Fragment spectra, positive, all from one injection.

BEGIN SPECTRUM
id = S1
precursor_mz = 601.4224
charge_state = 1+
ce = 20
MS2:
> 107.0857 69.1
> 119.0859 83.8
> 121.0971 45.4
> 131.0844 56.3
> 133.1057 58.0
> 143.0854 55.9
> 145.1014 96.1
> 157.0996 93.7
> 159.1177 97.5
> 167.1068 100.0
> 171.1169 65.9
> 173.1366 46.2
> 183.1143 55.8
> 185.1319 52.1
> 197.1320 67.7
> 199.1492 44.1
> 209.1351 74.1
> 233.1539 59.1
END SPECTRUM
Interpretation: Composition C40H57O4+; not identified further. Class: Prenol lipids. Retention 155 s.
Fragment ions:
  107.0857 C8H11+
  119.0859 C9H11+
  131.0844 C10H11+
  143.0854 C11H11+
  145.1014 C11H13+
  157.0996 C12H13+
  159.1177 C12H15+
  167.1068 C10H15O2+
  171.1169 C13H15+
  185.1319 C14H17+
  197.1320 C15H17+
  199.1492 C15H19+
  233.1539 C15H21O2+

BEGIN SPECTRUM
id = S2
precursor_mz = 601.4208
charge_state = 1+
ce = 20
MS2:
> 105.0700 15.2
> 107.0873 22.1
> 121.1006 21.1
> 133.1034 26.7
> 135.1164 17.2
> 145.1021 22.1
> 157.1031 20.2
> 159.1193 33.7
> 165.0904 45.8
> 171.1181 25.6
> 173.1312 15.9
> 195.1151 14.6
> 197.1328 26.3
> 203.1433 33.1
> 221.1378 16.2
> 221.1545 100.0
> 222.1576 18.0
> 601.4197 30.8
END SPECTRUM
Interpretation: Composition C40H57O4+; not identified further. Class: Prenol lipids. Retention 168 s.
Fragment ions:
  105.0700 C8H9+
  107.0873 C8H11+
  135.1164 C10H15+
  145.1021 C11H13+
  165.0904 C10H13O2+
  171.1181 C13H15+
  173.1312 C13H17+
  195.1151 C15H15+
  197.1328 C15H17+
  203.1433 C14H19O+
  221.1545 C14H21O2+
  601.4197 precursor

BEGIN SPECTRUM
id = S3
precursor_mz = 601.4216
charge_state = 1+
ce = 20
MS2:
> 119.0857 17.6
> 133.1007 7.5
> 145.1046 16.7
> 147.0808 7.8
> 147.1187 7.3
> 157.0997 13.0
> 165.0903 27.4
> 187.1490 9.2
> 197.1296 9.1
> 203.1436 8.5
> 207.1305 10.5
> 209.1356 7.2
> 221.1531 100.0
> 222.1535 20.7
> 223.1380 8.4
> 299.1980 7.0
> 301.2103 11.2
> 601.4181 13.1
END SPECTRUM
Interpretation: Composition C40H57O4+; not identified further. Class: Prenol lipids. Retention 172 s.
Fragment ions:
  119.0857 C9H11+
  133.1007 C10H13+
  147.0808 C10H11O+
  157.0997 C12H13+
  165.0903 C10H13O2+
  187.1490 C14H19+
  203.1436 C14H19O+
  221.1531 C14H21O2+
  299.1980 C20H27O2+
  601.4181 precursor

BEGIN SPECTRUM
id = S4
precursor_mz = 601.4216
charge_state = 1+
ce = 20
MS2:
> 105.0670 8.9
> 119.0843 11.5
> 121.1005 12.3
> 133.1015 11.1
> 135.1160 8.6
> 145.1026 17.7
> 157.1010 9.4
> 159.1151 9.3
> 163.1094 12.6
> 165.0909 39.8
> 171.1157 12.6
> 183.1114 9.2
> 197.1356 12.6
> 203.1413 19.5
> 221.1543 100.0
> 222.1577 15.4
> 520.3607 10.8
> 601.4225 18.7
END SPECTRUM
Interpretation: Composition C40H57O4+; not identified further. Class: Prenol lipids. Retention 173 s.
Fragment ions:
  119.0843 C9H11+
  133.1015 C10H13+
  135.1160 C10H15+
  145.1026 C11H13+
  157.1010 C12H13+
  159.1151 C12H15+
  165.0909 C10H13O2+
  171.1157 C13H15+
  203.1413 C14H19O+
  221.1543 C14H21O2+
  601.4225 precursor

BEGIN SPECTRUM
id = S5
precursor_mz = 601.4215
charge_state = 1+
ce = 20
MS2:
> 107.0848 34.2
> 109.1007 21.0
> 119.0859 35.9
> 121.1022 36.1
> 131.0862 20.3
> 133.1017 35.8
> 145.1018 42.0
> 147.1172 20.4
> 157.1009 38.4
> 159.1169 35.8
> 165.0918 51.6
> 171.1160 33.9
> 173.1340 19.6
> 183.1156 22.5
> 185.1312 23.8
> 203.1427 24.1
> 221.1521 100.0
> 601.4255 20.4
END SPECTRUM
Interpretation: Composition C40H57O4+; not identified further. Class: Prenol lipids. Retention 163 s.
Fragment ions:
  107.0848 C8H11+
  109.1007 C8H13+
  119.0859 C9H11+
  131.0862 C10H11+
  133.1017 C10H13+
  145.1018 C11H13+
  147.1172 C11H15+
  157.1009 C12H13+
  159.1169 C12H15+
  165.0918 C10H13O2+
  171.1160 C13H15+
  173.1340 C13H17+
  183.1156 C14H15+
  185.1312 C14H17+
  203.1427 C14H19O+
  221.1521 C14H21O2+
  601.4255 precursor

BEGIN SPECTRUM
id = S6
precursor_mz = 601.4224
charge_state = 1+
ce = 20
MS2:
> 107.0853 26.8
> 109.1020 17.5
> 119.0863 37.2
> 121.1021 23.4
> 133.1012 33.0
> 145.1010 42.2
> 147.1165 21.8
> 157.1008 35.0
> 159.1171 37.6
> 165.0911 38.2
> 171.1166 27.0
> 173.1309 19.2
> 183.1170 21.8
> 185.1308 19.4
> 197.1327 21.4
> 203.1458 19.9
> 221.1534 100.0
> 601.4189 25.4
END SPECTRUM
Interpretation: Composition C40H57O4+; not identified further. Class: Prenol lipids. Retention 164 s.
Fragment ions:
  107.0853 C8H11+
  109.1020 C8H13+
  119.0863 C9H11+
  133.1012 C10H13+
  145.1010 C11H13+
  147.1165 C11H15+
  157.1008 C12H13+
  159.1171 C12H15+
  165.0911 C10H13O2+
  171.1166 C13H15+
  173.1309 C13H17+
  183.1170 C14H15+
  185.1308 C14H17+
  197.1327 C15H17+
  221.1534 C14H21O2+
  601.4189 precursor

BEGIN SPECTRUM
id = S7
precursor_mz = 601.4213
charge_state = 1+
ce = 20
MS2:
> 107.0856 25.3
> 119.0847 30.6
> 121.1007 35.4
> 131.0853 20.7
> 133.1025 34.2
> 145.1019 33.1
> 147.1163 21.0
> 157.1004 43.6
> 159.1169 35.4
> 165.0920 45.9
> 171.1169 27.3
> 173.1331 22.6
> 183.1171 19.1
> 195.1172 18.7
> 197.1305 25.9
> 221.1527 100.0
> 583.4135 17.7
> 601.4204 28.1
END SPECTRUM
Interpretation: Composition C40H57O4+; not identified further. Class: Prenol lipids. Retention 162 s.
Fragment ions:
  107.0856 C8H11+
  119.0847 C9H11+
  131.0853 C10H11+
  133.1025 C10H13+
  145.1019 C11H13+
  147.1163 C11H15+
  157.1004 C12H13+
  159.1169 C12H15+
  165.0920 C10H13O2+
  171.1169 C13H15+
  173.1331 C13H17+
  183.1171 C14H15+
  195.1172 C15H15+
  197.1305 C15H17+
  221.1527 C14H21O2+
  583.4135 C40H55O3+ (loss of H2O)
  601.4204 precursor

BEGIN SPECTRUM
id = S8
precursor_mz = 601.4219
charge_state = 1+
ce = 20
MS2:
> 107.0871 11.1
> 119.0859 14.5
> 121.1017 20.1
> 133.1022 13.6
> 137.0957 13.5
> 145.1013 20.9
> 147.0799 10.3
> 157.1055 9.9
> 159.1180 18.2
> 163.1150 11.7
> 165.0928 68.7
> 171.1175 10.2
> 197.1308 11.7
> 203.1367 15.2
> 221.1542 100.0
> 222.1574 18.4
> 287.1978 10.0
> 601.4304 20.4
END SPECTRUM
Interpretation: Composition C40H57O4+; not identified further. Class: Prenol lipids. Retention 170 s.
Fragment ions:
  107.0871 C8H11+
  119.0859 C9H11+
  133.1022 C10H13+
  137.0957 C9H13O+
  145.1013 C11H13+
  147.0799 C10H11O+
  159.1180 C12H15+
  165.0928 C10H13O2+
  171.1175 C13H15+
  197.1308 C15H17+
  221.1542 C14H21O2+
  287.1978 C19H27O2+
  601.4304 precursor

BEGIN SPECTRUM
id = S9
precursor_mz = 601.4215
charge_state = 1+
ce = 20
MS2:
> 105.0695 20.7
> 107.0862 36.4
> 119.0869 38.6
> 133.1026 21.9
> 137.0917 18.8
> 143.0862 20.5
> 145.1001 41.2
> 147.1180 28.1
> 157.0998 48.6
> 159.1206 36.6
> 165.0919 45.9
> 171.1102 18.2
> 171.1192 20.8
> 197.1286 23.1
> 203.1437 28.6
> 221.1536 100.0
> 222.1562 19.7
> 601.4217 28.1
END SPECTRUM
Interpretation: Best ion formula, uncertain: C40H57O4+. Class: Prenol lipids. Retention 166 s.
Fragment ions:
  105.0695 C8H9+
  107.0862 C8H11+
  119.0869 C9H11+
  133.1026 C10H13+
  143.0862 C11H11+
  145.1001 C11H13+
  147.1180 C11H15+
  157.0998 C12H13+
  165.0919 C10H13O2+
  203.1437 C14H19O+
  221.1536 C14H21O2+
  601.4217 precursor

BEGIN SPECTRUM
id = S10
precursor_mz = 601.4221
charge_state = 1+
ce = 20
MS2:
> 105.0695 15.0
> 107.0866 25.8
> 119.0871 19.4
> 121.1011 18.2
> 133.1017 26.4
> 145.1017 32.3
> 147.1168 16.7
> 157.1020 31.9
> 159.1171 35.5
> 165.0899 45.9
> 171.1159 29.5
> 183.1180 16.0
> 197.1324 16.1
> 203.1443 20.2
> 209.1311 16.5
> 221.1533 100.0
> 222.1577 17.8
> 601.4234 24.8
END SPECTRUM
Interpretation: Composition C40H57O4+; not identified further. Class: Prenol lipids. Retention 166 s.
Fragment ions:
  105.0695 C8H9+
  107.0866 C8H11+
  119.0871 C9H11+
  133.1017 C10H13+
  145.1017 C11H13+
  147.1168 C11H15+
  157.1020 C12H13+
  159.1171 C12H15+
  165.0899 C10H13O2+
  171.1159 C13H15+
  183.1180 C14H15+
  197.1324 C15H17+
  203.1443 C14H19O+
  209.1311 C16H17+
  221.1533 C14H21O2+
  601.4234 precursor

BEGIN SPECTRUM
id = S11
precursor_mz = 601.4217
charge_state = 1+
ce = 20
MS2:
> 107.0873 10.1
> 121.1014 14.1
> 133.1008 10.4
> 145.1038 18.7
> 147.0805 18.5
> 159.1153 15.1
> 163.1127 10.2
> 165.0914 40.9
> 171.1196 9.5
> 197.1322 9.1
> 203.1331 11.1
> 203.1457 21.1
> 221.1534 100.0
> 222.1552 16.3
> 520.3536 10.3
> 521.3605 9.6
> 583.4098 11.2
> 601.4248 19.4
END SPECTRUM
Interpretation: Composition C40H57O4+; not identified further. Class: Prenol lipids. Retention 175 s.
Fragment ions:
  107.0873 C8H11+
  133.1008 C10H13+
  147.0805 C10H11O+
  159.1153 C12H15+
  163.1127 C11H15O+
  165.0914 C10H13O2+
  197.1322 C15H17+
  221.1534 C14H21O2+
  521.3605 C34H49O4+ (loss of C6H8)
  583.4098 C40H55O3+ (loss of H2O)
  601.4248 precursor

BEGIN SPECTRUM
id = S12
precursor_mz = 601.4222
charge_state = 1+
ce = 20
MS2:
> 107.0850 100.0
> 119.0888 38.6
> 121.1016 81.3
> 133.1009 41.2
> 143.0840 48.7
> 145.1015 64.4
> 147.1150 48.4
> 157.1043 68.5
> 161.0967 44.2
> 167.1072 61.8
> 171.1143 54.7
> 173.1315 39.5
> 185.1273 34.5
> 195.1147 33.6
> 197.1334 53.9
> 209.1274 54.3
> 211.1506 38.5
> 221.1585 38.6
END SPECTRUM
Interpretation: Composition C40H57O4+; not identified further. Class: Prenol lipids. Retention 157 s.
Fragment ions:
  107.0850 C8H11+
  133.1009 C10H13+
  143.0840 C11H11+
  145.1015 C11H13+
  161.0967 C11H13O+
  167.1072 C10H15O2+
  173.1315 C13H17+
  195.1147 C15H15+
  197.1334 C15H17+

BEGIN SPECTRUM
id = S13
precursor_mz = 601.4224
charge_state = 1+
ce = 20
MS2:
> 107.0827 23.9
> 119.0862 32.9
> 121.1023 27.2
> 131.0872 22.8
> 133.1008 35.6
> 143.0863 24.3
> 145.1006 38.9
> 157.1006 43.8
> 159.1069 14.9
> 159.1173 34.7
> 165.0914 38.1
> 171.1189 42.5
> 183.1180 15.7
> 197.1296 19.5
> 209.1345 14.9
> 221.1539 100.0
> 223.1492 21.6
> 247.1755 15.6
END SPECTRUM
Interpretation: Composition C40H57O4+; not identified further. Class: Prenol lipids. Retention 183 s.
Fragment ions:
  119.0862 C9H11+
  131.0872 C10H11+
  133.1008 C10H13+
  143.0863 C11H11+
  145.1006 C11H13+
  157.1006 C12H13+
  159.1173 C12H15+
  165.0914 C10H13O2+
  183.1180 C14H15+
  209.1345 C16H17+
  221.1539 C14H21O2+
  223.1492 C17H19+

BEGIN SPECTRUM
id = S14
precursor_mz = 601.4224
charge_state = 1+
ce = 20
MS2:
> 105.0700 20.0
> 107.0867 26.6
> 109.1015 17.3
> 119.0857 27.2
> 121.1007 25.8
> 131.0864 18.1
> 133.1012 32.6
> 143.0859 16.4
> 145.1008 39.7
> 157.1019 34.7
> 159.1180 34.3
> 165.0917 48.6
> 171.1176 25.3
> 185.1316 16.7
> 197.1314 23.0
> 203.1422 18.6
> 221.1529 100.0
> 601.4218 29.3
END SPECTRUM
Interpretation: Composition C40H57O4+; not identified further. Class: Prenol lipids. Retention 164 s.
Fragment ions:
  105.0700 C8H9+
  107.0867 C8H11+
  109.1015 C8H13+
  119.0857 C9H11+
  131.0864 C10H11+
  133.1012 C10H13+
  143.0859 C11H11+
  145.1008 C11H13+
  157.1019 C12H13+
  159.1180 C12H15+
  165.0917 C10H13O2+
  171.1176 C13H15+
  185.1316 C14H17+
  197.1314 C15H17+
  203.1422 C14H19O+
  221.1529 C14H21O2+
  601.4218 precursor

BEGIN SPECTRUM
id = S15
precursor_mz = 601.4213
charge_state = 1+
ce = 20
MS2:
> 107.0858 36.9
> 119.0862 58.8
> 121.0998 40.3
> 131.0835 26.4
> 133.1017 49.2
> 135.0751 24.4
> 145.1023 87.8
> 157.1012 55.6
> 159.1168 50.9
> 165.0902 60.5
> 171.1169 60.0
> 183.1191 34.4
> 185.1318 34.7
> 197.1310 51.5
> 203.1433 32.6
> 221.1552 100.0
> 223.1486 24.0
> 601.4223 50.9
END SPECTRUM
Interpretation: Composition C40H57O4+; not identified further. Class: Prenol lipids. Retention 161 s.
Fragment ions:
  107.0858 C8H11+
  119.0862 C9H11+
  133.1017 C10H13+
  145.1023 C11H13+
  157.1012 C12H13+
  159.1168 C12H15+
  165.0902 C10H13O2+
  171.1169 C13H15+
  185.1318 C14H17+
  197.1310 C15H17+
  203.1433 C14H19O+
  221.1552 C14H21O2+
  223.1486 C17H19+
  601.4223 precursor

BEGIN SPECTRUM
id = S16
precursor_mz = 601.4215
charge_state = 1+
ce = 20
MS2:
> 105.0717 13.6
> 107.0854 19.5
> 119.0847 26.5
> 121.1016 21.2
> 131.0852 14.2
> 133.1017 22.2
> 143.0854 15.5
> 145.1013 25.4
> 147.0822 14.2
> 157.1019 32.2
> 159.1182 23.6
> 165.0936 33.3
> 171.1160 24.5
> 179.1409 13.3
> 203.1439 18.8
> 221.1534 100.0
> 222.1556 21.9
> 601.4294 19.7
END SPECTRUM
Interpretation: Composition C40H57O4+; not identified further. Class: Prenol lipids. Retention 167 s.
Fragment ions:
  105.0717 C8H9+
  107.0854 C8H11+
  119.0847 C9H11+
  131.0852 C10H11+
  133.1017 C10H13+
  143.0854 C11H11+
  145.1013 C11H13+
  147.0822 C10H11O+
  157.1019 C12H13+
  159.1182 C12H15+
  171.1160 C13H15+
  203.1439 C14H19O+
  221.1534 C14H21O2+
  601.4294 precursor

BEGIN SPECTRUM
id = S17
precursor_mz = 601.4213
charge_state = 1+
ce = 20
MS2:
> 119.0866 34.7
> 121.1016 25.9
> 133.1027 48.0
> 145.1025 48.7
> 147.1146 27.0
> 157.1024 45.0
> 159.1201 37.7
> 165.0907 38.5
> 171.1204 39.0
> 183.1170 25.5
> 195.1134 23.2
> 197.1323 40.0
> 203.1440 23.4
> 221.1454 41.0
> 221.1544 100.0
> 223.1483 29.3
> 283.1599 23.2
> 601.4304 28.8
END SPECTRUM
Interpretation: Composition C40H57O4+; not identified further. Class: Prenol lipids. Retention 182 s.
Fragment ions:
  119.0866 C9H11+
  133.1027 C10H13+
  145.1025 C11H13+
  157.1024 C12H13+
  165.0907 C10H13O2+
  183.1170 C14H15+
  197.1323 C15H17+
  203.1440 C14H19O+
  221.1544 C14H21O2+
  223.1483 C17H19+
  601.4304 precursor

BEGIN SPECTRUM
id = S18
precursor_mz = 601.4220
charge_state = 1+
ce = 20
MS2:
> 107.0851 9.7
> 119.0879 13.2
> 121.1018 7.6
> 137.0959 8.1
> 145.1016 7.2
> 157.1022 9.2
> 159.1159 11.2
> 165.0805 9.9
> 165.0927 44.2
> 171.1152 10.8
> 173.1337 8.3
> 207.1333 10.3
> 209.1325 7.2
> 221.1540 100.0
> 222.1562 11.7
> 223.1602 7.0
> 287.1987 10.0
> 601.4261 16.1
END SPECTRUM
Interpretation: Composition C40H57O4+; not identified further. Class: Prenol lipids. Retention 176 s.
Fragment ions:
  107.0851 C8H11+
  137.0959 C9H13O+
  145.1016 C11H13+
  157.1022 C12H13+
  159.1159 C12H15+
  165.0927 C10H13O2+
  171.1152 C13H15+
  173.1337 C13H17+
  209.1325 C16H17+
  221.1540 C14H21O2+
  287.1987 C19H27O2+
  601.4261 precursor

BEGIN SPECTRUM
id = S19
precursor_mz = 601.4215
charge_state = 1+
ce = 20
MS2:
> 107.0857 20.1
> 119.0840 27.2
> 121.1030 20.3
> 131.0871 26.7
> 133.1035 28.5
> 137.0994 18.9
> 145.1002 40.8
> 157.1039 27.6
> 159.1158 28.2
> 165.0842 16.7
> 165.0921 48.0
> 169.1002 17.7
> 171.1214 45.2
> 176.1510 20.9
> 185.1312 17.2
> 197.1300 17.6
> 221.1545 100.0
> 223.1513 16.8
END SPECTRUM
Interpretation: Composition C40H57O4+; not identified further. Class: Prenol lipids. Retention 186 s.
Fragment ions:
  107.0857 C8H11+
  119.0840 C9H11+
  131.0871 C10H11+
  145.1002 C11H13+
  159.1158 C12H15+
  165.0921 C10H13O2+
  169.1002 C13H13+
  185.1312 C14H17+
  221.1545 C14H21O2+

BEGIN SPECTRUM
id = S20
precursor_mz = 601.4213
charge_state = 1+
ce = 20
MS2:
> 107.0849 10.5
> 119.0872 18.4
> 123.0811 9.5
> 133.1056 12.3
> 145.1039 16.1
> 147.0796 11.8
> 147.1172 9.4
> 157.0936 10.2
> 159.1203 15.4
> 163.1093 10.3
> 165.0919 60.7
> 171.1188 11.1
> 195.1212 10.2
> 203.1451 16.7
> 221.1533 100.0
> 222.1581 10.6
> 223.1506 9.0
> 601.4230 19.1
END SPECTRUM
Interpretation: Composition C40H57O4+; not identified further. Class: Prenol lipids. Retention 168 s.
Fragment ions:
  107.0849 C8H11+
  119.0872 C9H11+
  123.0811 C8H11O+
  147.0796 C10H11O+
  147.1172 C11H15+
  165.0919 C10H13O2+
  171.1188 C13H15+
  203.1451 C14H19O+
  221.1533 C14H21O2+
  223.1506 C17H19+
  601.4230 precursor

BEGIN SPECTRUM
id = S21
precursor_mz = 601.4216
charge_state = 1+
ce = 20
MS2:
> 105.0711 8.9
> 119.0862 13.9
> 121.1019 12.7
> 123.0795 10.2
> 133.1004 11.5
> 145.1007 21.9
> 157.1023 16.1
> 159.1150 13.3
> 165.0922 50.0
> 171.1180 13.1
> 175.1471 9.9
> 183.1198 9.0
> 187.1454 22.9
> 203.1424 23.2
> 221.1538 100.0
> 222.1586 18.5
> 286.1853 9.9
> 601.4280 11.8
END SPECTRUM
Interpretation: Composition C40H57O4+; not identified further. Class: Prenol lipids. Retention 171 s.
Fragment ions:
  105.0711 C8H9+
  119.0862 C9H11+
  123.0795 C8H11O+
  133.1004 C10H13+
  145.1007 C11H13+
  157.1023 C12H13+
  165.0922 C10H13O2+
  171.1180 C13H15+
  175.1471 C13H19+
  203.1424 C14H19O+
  221.1538 C14H21O2+
  601.4280 precursor

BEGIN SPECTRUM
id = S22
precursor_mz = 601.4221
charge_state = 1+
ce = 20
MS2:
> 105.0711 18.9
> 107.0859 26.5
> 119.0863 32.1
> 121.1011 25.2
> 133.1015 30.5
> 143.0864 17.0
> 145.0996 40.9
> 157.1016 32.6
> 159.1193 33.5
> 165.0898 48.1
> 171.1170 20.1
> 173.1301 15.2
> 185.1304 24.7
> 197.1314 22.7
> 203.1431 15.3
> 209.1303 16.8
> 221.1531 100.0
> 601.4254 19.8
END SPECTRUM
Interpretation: Composition C40H57O4+; not identified further. Class: Prenol lipids. Retention 165 s.
Fragment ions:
  105.0711 C8H9+
  107.0859 C8H11+
  119.0863 C9H11+
  133.1015 C10H13+
  143.0864 C11H11+
  145.0996 C11H13+
  157.1016 C12H13+
  165.0898 C10H13O2+
  171.1170 C13H15+
  197.1314 C15H17+
  203.1431 C14H19O+
  209.1303 C16H17+
  221.1531 C14H21O2+
  601.4254 precursor

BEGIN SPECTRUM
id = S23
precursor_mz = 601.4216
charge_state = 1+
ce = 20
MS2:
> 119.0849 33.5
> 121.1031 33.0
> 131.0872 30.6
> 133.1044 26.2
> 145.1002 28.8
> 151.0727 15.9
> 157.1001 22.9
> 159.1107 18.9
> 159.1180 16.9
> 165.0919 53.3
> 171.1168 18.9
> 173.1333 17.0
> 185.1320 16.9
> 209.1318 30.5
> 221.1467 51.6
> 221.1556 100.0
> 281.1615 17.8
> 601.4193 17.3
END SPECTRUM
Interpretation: Composition C40H57O4+; not identified further. Retention 172 s.
Fragment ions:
  119.0849 C9H11+
  131.0872 C10H11+
  145.1002 C11H13+
  157.1001 C12H13+
  159.1180 C12H15+
  165.0919 C10H13O2+
  171.1168 C13H15+
  173.1333 C13H17+
  185.1320 C14H17+
  209.1318 C16H17+
  221.1556 C14H21O2+
  601.4193 precursor

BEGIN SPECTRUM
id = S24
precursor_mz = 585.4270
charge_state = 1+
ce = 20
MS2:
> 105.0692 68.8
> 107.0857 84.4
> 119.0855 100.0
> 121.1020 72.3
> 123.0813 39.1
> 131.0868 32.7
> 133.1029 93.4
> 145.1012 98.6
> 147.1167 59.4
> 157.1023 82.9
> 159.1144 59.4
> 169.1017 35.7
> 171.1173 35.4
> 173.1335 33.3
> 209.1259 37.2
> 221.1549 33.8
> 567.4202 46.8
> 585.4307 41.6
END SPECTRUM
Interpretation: Tentative: Antheraxanthin (C40H56O3, [M+H]+), CC(C=CC=C(C)C=CC1=C(C)CC(O)CC1(C)C)=CC=CC=C(C)C=CC=C(C)C=CC12OC1(C)CC(O)CC2(C)C, or a close isomer. Class: Lipids and lipid-like molecules / Prenol lipids. Retention 189 s.
Fragment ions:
  105.0692 C8H9+
  107.0857 C8H11+
  119.0855 C9H11+
  123.0813 C8H11O+
  131.0868 C10H11+
  133.1029 C10H13+
  145.1012 C11H13+
  147.1167 C11H15+
  157.1023 C12H13+
  169.1017 C13H13+
  171.1173 C13H15+
  173.1335 C13H17+
  221.1549 C14H21O2+
  585.4307 precursor

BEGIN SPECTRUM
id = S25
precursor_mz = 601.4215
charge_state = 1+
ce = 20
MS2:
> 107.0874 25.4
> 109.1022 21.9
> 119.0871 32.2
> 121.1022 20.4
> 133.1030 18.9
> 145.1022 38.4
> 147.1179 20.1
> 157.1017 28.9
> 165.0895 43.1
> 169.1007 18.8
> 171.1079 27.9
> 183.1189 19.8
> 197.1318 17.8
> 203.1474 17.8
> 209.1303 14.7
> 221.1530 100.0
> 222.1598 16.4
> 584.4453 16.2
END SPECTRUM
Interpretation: Composition C40H57O4+; not identified further. Class: Prenol lipids. Retention 185 s.
Fragment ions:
  109.1022 C8H13+
  119.0871 C9H11+
  145.1022 C11H13+
  147.1179 C11H15+
  157.1017 C12H13+
  165.0895 C10H13O2+
  169.1007 C13H13+
  183.1189 C14H15+
  197.1318 C15H17+
  209.1303 C16H17+
  221.1530 C14H21O2+

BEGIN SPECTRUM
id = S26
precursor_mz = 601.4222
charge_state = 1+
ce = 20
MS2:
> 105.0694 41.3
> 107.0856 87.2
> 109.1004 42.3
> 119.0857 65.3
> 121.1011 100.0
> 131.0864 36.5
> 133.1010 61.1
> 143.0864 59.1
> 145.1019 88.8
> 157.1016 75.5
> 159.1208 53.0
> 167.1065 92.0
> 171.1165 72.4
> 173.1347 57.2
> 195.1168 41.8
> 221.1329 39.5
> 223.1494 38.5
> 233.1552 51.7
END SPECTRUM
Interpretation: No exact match. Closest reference: Zeaxanthin, CC(C=CC=C(C)C=CC1=C(C)CC(O)CC1(C)C)=CC=CC=C(C)C=CC=C(C)C=CC1=C(C)CC(O)CC1(C)C ([M+H]+ 569.4353), shifted by +31.9898 (+O2). (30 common, 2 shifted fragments) That gives C40H56O4 ([M+H]+). Treat the relationship as a lead only. Retention 156 s.
Fragment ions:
  105.0694 C8H9+
  107.0856 C8H11+
  109.1004 C8H13+
  119.0857 C9H11+
  131.0864 C10H11+
  133.1010 C10H13+
  143.0864 C11H11+
  145.1019 C11H13+
  157.1016 C12H13+
  167.1065 C10H15O2+
  171.1165 C13H15+
  195.1168 C15H15+
  221.1329 C17H17+
  223.1494 C17H19+
  233.1552 C15H21O2+

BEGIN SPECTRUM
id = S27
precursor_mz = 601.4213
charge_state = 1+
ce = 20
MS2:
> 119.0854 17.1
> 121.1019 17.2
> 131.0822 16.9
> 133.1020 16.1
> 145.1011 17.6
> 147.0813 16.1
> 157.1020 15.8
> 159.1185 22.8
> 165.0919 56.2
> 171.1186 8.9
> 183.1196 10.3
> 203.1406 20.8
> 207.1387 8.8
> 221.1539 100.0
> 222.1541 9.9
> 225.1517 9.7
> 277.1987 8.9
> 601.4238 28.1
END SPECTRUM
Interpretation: Composition C40H57O4+; not identified further. Class: Prenol lipids. Retention 169 s.
Fragment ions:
  119.0854 C9H11+
  133.1020 C10H13+
  145.1011 C11H13+
  147.0813 C10H11O+
  157.1020 C12H13+
  159.1185 C12H15+
  165.0919 C10H13O2+
  171.1186 C13H15+
  207.1387 C13H19O2+
  221.1539 C14H21O2+
  601.4238 precursor

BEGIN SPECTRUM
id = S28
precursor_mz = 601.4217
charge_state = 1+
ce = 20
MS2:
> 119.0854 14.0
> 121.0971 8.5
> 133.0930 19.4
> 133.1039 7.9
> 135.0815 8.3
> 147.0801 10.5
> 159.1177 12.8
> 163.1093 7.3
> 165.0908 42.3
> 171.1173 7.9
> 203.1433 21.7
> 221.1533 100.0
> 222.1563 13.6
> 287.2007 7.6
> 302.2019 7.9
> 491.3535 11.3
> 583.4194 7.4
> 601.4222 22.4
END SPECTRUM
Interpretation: Composition C40H57O4+; not identified further. Class: Prenol lipids. Retention 174 s.
Fragment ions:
  119.0854 C9H11+
  135.0815 C9H11O+
  147.0801 C10H11O+
  159.1177 C12H15+
  165.0908 C10H13O2+
  171.1173 C13H15+
  203.1433 C14H19O+
  221.1533 C14H21O2+
  287.2007 C19H27O2+
  491.3535 C33H47O3+
  583.4194 C40H55O3+ (loss of H2O)
  601.4222 precursor

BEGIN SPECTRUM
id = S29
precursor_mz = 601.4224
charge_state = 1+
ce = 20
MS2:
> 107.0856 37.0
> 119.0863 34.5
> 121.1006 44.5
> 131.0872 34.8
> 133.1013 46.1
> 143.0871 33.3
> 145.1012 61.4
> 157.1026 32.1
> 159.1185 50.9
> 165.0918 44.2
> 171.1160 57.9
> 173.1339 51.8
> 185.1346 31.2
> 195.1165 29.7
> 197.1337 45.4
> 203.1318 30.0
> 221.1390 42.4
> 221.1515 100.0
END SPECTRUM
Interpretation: Composition C40H57O4+; not identified further. Class: Prenol lipids. Retention 183 s.
Fragment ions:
  107.0856 C8H11+
  119.0863 C9H11+
  131.0872 C10H11+
  133.1013 C10H13+
  143.0871 C11H11+
  145.1012 C11H13+
  157.1026 C12H13+
  159.1185 C12H15+
  165.0918 C10H13O2+
  171.1160 C13H15+
  173.1339 C13H17+
  185.1346 C14H17+
  195.1165 C15H15+
  197.1337 C15H17+
  221.1515 C14H21O2+

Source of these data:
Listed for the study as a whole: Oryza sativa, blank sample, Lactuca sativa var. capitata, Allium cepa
Instrument: Waters Xevo G2 Q-Tof
This injection: cultivar: Kyoshizuku; tissue: leaf, stem; organism: Cucumis sativus; growth med: soil (promix and vermiculite)
Study: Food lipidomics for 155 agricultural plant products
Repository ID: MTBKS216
